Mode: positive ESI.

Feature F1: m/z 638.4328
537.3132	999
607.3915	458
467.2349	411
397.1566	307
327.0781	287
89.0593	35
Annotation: No annotation. Elutes at 757 s.

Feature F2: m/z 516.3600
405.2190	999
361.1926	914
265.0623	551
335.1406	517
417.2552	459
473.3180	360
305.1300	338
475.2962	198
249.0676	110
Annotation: Not annotated. Elutes at 713 s.

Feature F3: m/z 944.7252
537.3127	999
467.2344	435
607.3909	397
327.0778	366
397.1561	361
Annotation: Not annotated. Elutes at 755 s.

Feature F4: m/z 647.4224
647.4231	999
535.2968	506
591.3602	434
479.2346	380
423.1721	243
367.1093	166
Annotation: No confident match or formula. Elutes at 772 s.

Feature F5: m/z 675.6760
338.3418	999	C22H44NO+
321.3149	273
97.1017	217	C7H13+
83.0862	202	C6H11+
303.3044	197
135.1170	132	C10H15+
95.0860	126	C7H11+
81.0705	124	C6H9+
111.1172	106	C8H15+
121.1014	94	C9H13+
109.1017	92	C8H13+
123.1172	85	C9H15+
100.0765	79	C5H10NO+
114.0918	73	C6H12NO+
Annotation: Composition C44H87N2O2+; not identified further. Class: Fatty Acyls. Elutes at 758 s.

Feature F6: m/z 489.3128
377.1876	999	C21H30O4P+
321.1250	593	C17H22O4P+
265.0624	458	C13H14O4P+
433.2503	334	C25H38O4P+ loss of C4H8
489.3138	70	C29H46O4P+ precursor
Annotation: C29H46O4P+; most likely C29H45O4P as [M+H]+. No structure assigned. Elutes at 715 s.
Chance of each structure for C29H45O4P [M+H]+: bis(2,4-ditert-butylphenyl) methyl phosphate, COP(=O)(Oc1ccc(C(C)(C)C)cc1C(C)(C)C)Oc1ccc(C(C)(C)C)cc1C(C)(C)C: 30% | Cc1cc(C(C)(C)C)c(OP(=O)(O)Oc2ccc(C(C)(C)C)cc2C(C)(C)C)c(C(C)(C)C)c1 (in silico): 8% | other: 62%

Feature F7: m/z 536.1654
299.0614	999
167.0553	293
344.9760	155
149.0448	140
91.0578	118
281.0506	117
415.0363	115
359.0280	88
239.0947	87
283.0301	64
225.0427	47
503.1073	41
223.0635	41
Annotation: No confident match or formula. Elutes at 714 s.

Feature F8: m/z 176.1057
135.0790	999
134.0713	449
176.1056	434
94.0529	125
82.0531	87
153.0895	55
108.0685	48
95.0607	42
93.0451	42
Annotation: No annotation. Elutes at 750 s.

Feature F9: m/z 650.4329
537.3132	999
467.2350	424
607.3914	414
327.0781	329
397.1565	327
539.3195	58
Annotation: No annotation. Elutes at 756 s.

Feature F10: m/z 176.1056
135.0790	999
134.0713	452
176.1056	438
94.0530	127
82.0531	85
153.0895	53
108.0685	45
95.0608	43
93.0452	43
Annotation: Unassigned. Elutes at 756 s.

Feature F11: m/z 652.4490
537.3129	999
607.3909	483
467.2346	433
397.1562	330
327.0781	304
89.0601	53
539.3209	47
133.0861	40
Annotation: Not annotated. Elutes at 762 s.

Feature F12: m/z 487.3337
375.2084	999	C22H32O3P+
319.1458	460	C18H24O3P+
431.2711	379	C26H40O3P+ loss of C4H8
263.0830	261	C14H16O3P+
487.3337	111	C30H48O3P+ precursor
Annotation: C30H48O3P+; most likely C30H47O3P as [M+H]+. No structure assigned. Class: Benzene and substituted derivatives. Elutes at 730 s.
Chance of each structure for C30H47O3P [M+H]+: CCP(=O)(Oc1ccc(C(C)(C)C)cc1C(C)(C)C)Oc1ccc(C(C)(C)C)cc1C(C)(C)C (in silico): 8% | bis(2,4-ditert-butyl-6-methylphenyl) hydrogen phosphite, Cc1cc(C(C)(C)C)cc(C(C)(C)C)c1OP(O)Oc1c(C)cc(C(C)(C)C)cc1C(C)(C)C: 6% | bis(2,4-ditert-butylphenyl) ethyl phosphite, CCOP(Oc1ccc(C(C)(C)C)cc1C(C)(C)C)Oc1ccc(C(C)(C)C)cc1C(C)(C)C: 4% | bis(2,6-ditert-butyl-4-methylphenyl) hydrogen phosphite, Cc1cc(C(C)(C)C)c(OP(O)Oc2c(C(C)(C)C)cc(C)cc2C(C)(C)C)c(C(C)(C)C)c1: 4% | other: 78%

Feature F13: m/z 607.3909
537.3129	999	C33H46O4P+ loss of C5H10
327.0780	527	C18H16O4P+
467.2347	483	C28H36O4P+
397.1564	428	C23H26O4P+
607.3923	123	C38H56O4P+ precursor
251.0466	47	C12H12O4P+
Annotation: C38H56O4P+; most likely C38H55O4P as [M+H]+. No structure assigned. Class: Organic phosphoric acids and derivatives. Elutes at 763 s.
Chance of each structure for C38H55O4P [M+H]+: CCC(C)(C)c1ccc(OP(=O)(Oc2ccccc2)Oc2ccc(C(C)(C)CC)cc2C(C)(C)CC)c(C(C)(C)CC)c1 (in silico): 11% | CCC(C)(C)c1ccc(OP(=O)(Oc2ccc(C(C)(C)CC)cc2)Oc2ccc(C(C)(C)CC)cc2C(C)(C)CC)cc1 (in silico): 5% | other: 84%

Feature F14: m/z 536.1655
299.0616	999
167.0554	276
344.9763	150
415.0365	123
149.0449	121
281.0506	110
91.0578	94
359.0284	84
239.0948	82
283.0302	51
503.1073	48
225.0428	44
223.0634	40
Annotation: No confident match or formula. Elutes at 721 s.

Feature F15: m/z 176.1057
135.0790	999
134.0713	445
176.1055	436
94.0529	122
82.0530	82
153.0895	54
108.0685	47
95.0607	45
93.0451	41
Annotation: Unknown. Elutes at 726 s.

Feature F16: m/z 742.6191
213.1122	999	C11H17O4+
469.3526	929	C27H49O6+
551.5036	602	C35H67O4+
83.0861	432	C6H11+
175.0966	356	C8H15O4+
707.5821	340	C43H79O7+ loss of H2O + NH3
95.0860	296	C7H11+
111.0808	246	C7H11O+
109.1015	183	C8H13+
81.0705	175	C6H9+
85.1017	163	C6H13+
157.0858	160	C8H13O3+
425.3264	100	C25H45O5+
123.1171	93	C9H15+
Annotation: C43H84NO8+; most likely C43H80O8 as [M+NH4]+. No structure assigned. Class: Glycerolipids. Elutes at 769 s.

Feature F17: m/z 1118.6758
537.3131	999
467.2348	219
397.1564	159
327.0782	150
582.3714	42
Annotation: Unknown. Elutes at 747 s.

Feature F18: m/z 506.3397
405.2190	999	C23H34O4P+
335.1406	504
265.0623	466	C13H14O4P+
475.2961	367
363.1990	36
362.1958	31
Annotation: Composition C29H49NO4P+; not identified further. Another ion of the same compound would help confirm this. Elutes at 712 s.

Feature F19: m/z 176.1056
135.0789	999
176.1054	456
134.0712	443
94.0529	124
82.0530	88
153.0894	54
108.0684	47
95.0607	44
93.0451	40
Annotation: Unassigned. Elutes at 713 s.

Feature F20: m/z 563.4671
209.1173	999	C12H17O3+
237.1121	866	C13H17O4+
153.0546	101	C8H9O3+
293.1747	101	C17H25O4+
181.0495	87	C9H9O4+
191.1067	82	C12H15O2+
111.0444	44	C6H7O2+
219.1017	38
507.4052	38
181.1223	32
Annotation: C35H63O5+; most likely C35H62O5 as [M+H]+. No structure assigned. Elutes at 714 s.

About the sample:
Organism: Pseudo-nitzschia cuspidata
Mass spectrometer: Q Exactive
Study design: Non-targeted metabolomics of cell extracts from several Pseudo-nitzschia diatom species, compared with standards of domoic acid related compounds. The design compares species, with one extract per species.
Material: cell extract
Extract: 20% methanol
Method: Q Exactive, positive mode, top5 DDA
Dataset: Pseudonitzschia Cell Extracts 191228
Accession: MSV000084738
